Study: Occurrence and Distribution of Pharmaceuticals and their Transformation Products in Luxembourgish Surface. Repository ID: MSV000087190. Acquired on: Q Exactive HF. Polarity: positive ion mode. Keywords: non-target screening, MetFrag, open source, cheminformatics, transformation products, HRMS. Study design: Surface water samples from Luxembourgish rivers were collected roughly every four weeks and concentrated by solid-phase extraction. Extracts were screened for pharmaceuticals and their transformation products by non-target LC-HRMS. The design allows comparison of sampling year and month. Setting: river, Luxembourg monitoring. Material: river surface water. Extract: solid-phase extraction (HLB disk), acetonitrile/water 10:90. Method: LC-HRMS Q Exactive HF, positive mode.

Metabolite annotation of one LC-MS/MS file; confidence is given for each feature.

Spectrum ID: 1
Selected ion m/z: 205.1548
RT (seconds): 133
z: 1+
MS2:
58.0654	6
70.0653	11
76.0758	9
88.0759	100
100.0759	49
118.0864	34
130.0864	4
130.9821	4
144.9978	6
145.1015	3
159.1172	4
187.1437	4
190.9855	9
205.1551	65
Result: Ion C9H21N2O3+, likely [M+H]+ of C9H20N2O3; structure open. Class: Carboxylic acids and derivatives.
Fragment ions: m/z 58.0654 C3H8N+; m/z 70.0653 C4H8N+; m/z 76.0758 C3H10NO+; m/z 88.0759 C4H10NO+; m/z 100.0759 C5H10NO+; m/z 118.0864 C5H12NO2+ (C4H9NO lost); m/z 130.0864 C6H12NO2+ (C3H9NO lost); m/z 205.1551 C9H21N2O3+ precursor

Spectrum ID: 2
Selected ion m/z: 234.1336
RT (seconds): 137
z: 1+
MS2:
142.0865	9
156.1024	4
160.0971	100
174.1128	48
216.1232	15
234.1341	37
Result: Ion C10H20NO5+, likely [M+H]+ of C10H19NO5; structure open. Class: Carboxylic acids and derivatives.
Fragment ions: m/z 142.0865 C7H12NO2+ (C3H8O3 lost); m/z 160.0971 C7H14NO3+ (C3H6O2 lost); m/z 174.1128 C8H16NO3+ (C2H4O2 lost); m/z 216.1232 C10H18NO4+ (H2O lost); m/z 234.1341 C10H20NO5+ precursor

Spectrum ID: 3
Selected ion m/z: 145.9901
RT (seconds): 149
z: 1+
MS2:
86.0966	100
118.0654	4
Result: No confident match or formula.

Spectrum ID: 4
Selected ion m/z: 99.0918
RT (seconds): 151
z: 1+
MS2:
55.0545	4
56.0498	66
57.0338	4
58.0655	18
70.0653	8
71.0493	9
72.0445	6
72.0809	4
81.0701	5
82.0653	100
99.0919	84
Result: Ion C5H11N2+, likely [M+H]+ of C5H10N2; structure open.
Fragment ions: m/z 55.0545 C4H7+ (CH4N2 lost); m/z 56.0498 C3H6N+ (C2H5N lost); m/z 58.0655 C3H8N+ (C2H3N lost); m/z 70.0653 C4H8N+ (CH3N lost); m/z 82.0653 C5H8N+ (NH3 lost); m/z 99.0919 C5H11N2+ precursor

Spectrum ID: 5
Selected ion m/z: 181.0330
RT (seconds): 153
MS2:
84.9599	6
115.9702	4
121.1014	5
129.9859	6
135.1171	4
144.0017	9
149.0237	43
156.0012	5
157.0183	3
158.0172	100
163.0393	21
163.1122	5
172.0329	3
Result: Unknown.

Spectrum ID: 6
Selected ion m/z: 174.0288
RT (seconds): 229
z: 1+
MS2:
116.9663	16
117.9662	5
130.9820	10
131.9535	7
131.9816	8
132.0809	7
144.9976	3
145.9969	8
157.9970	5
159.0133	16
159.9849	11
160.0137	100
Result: No confident match or formula.

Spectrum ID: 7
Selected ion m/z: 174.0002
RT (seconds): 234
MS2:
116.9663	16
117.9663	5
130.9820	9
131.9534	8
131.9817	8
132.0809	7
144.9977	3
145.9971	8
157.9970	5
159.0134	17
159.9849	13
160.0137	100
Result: No confident match or formula.

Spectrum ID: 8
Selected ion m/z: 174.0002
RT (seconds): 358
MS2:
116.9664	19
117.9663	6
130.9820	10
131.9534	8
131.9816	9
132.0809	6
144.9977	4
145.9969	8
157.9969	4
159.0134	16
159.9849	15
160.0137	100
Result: Unassigned.

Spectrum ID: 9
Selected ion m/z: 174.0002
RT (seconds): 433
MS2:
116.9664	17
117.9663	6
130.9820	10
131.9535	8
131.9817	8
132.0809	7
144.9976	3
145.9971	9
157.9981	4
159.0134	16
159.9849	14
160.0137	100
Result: No annotation.

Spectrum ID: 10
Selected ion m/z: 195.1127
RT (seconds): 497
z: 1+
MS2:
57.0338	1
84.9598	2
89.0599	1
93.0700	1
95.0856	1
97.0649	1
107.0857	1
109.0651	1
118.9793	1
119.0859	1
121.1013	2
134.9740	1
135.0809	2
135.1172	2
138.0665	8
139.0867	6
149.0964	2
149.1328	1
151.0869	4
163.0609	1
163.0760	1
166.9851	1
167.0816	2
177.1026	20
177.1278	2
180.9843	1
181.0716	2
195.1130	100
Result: Ion formula C10H15N2O2+; adduct and structure open.
Fragment ions: m/z 93.0700 C7H9+; m/z 95.0856 C7H11+; m/z 107.0857 C8H11+ (C2H4N2O2 lost); m/z 109.0651 C7H9O+ (C3H6N2O lost); m/z 121.1013 C9H13+ (CH2N2O2 lost); m/z 135.0809 C9H11O+ (CH4N2O lost); m/z 139.0867 C7H11N2O+ (C3H4O lost); m/z 151.0869 C8H11N2O+ (C2H4O lost); m/z 167.0816 C8H11N2O2+ (C2H4 lost); m/z 177.1026 C10H13N2O+ (H2O lost); m/z 195.1130 C10H15N2O2+ precursor

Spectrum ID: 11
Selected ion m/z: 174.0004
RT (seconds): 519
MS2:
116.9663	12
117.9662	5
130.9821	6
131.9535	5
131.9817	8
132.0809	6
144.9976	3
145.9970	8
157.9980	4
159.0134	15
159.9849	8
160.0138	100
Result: No confident match or formula.

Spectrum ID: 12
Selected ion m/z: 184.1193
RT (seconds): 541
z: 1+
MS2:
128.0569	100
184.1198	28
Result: Ion C7H14N5O+, likely [M+H]+ of C7H13N5O; structure open. Class: Triazines.
Possible structures for C7H13N5O [M+H]+ (probability): Terbutylazine-desethyl-2-hydroxy, CC(C)(C)Nc1nc(N)nc(O)n1 (30%); other (70%)

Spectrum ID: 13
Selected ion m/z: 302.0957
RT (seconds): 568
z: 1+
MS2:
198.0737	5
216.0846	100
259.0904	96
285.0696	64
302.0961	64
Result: Best formula C15H15N3O2S as [M+H]+; not identified further.
Fragment ions: m/z 216.0846 C13H14NS+ (C2H2N2O2 lost); m/z 259.0904 C14H15N2OS+ (HNCO lost); m/z 285.0696 C15H13N2O2S+ (NH3 lost); m/z 302.0961 C15H16N3O2S+ precursor

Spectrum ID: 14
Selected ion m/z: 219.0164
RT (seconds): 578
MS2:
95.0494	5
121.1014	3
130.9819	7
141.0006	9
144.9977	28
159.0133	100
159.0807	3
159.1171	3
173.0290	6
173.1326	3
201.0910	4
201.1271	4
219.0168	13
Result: No annotation.

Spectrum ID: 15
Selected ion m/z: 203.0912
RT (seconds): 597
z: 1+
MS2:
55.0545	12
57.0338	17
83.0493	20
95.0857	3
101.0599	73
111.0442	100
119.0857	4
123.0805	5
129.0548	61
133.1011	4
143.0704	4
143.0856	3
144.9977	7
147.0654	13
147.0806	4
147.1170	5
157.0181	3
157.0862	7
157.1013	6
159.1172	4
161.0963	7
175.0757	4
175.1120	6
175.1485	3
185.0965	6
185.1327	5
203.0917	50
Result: Ion formula C9H15O5+; adduct and structure open.
Possible structures (probability): 6-(2,3-dihydroxypropoxy)-6-oxohexanoic acid, O=C(O)CCCCC(=O)OCC(O)CO as [M+H-H2O]+ (9%); 6-(oxiran-2-ylmethoxy)-6-oxohexanoic acid, O=C(O)CCCCC(=O)OCC1CO1 as [M+H]+ (3%); O=C1CCCCC(=O)OCC(O)CO1 as [M+H]+ (in silico) (3%); other (85%)
Fragment ions: m/z 55.0545 C4H7+; m/z 57.0338 C3H5O+; m/z 83.0493 C5H7O+; m/z 101.0599 C5H9O2+; m/z 111.0442 C6H7O2+ (C3H8O3 lost); m/z 123.0805 C8H11O+ (CH4O4 lost); m/z 129.0548 C6H9O3+ (C3H6O2 lost); m/z 143.0704 C7H11O3+ (C2H4O2 lost); m/z 147.0654 C6H11O4+ (C3H4O lost); m/z 157.0862 C8H13O3+ (CH2O2 lost); m/z 203.0917 C9H15O5+ precursor

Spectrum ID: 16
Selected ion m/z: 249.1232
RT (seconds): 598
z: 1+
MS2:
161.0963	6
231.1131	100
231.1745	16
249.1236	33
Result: Ion C13H17N2O3+, likely [M+H]+ of C13H16N2O3; structure open.
Possible structures for C13H16N2O3 [M+H]+ (probability): CC1=C(N2CC2)C(=O)C(CCO)=C(N2CC2)C1=O (7%); Cc1c(CO)c2c(n1C)C(=O)C=C(N(C)C)C2=O (7%); other (86%)
Fragment ions: m/z 161.0963 C11H13O+ (C2H4N2O2 lost); m/z 231.1131 C13H15N2O2+ (H2O lost); m/z 249.1236 C13H17N2O3+ precursor

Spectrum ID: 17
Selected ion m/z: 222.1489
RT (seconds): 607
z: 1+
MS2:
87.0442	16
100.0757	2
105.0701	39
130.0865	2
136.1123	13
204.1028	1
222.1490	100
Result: Ion formula C13H20NO2+; adduct and structure open. Class: Benzene and substituted derivatives.
Fragment ions: m/z 87.0442 C4H7O2+; m/z 100.0757 C5H10NO+; m/z 105.0701 C8H9+; m/z 130.0865 C6H12NO2+ (C7H8 lost); m/z 136.1123 C9H14N+ (C4H6O2 lost); m/z 222.1490 C13H20NO2+ precursor

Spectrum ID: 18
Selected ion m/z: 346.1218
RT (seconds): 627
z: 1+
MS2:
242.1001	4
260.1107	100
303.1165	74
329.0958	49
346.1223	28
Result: Level 4: C17H19N3O3S | [M+H]+.
Fragment ions: m/z 260.1107 C15H18NOS+ (C2H2N2O2 lost); m/z 303.1165 C16H19N2O2S+ (HNCO lost); m/z 329.0958 C17H17N2O3S+ (NH3 lost); m/z 346.1223 C17H20N3O3S+ precursor

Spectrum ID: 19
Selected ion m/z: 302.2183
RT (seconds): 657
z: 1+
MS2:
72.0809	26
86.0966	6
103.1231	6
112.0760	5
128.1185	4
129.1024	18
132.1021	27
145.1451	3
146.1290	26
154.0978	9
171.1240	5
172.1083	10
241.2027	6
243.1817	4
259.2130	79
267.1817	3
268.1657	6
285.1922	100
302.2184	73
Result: Tentative composition C13H28N5O3+. Class: Carboxylic acids and derivatives.
Fragment ions: m/z 72.0809 C4H10N+; m/z 86.0966 C5H12N+; m/z 103.1231 C5H15N2+; m/z 112.0760 C6H10NO+; m/z 129.1024 C6H13N2O+; m/z 132.1021 C6H14NO2+; m/z 146.1290 C6H16N3O+; m/z 154.0978 C7H12N3O+; m/z 171.1240 C7H15N4O+; m/z 172.1083 C7H14N3O2+; m/z 241.2027 C12H25N4O+ (CH3NO2 lost); m/z 259.2130 C12H27N4O2+ (HNCO lost); m/z 285.1922 C13H25N4O3+ (NH3 lost); m/z 302.2184 C13H28N5O3+ precursor

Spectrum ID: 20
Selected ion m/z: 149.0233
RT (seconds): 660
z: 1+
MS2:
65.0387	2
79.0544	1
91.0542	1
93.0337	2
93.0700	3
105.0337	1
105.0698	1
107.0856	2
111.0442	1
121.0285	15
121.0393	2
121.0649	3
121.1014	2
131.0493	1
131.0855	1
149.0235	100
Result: Ion formula C8H5O3+; adduct and structure open.
Fragment ions: m/z 65.0387 C5H5+ (C3O3 lost); m/z 93.0337 C6H5O+ (C2O2 lost); m/z 105.0337 C7H5O+ (CO2 lost); m/z 121.0285 C7H5O2+ (CO lost); m/z 149.0235 C8H5O3+ precursor
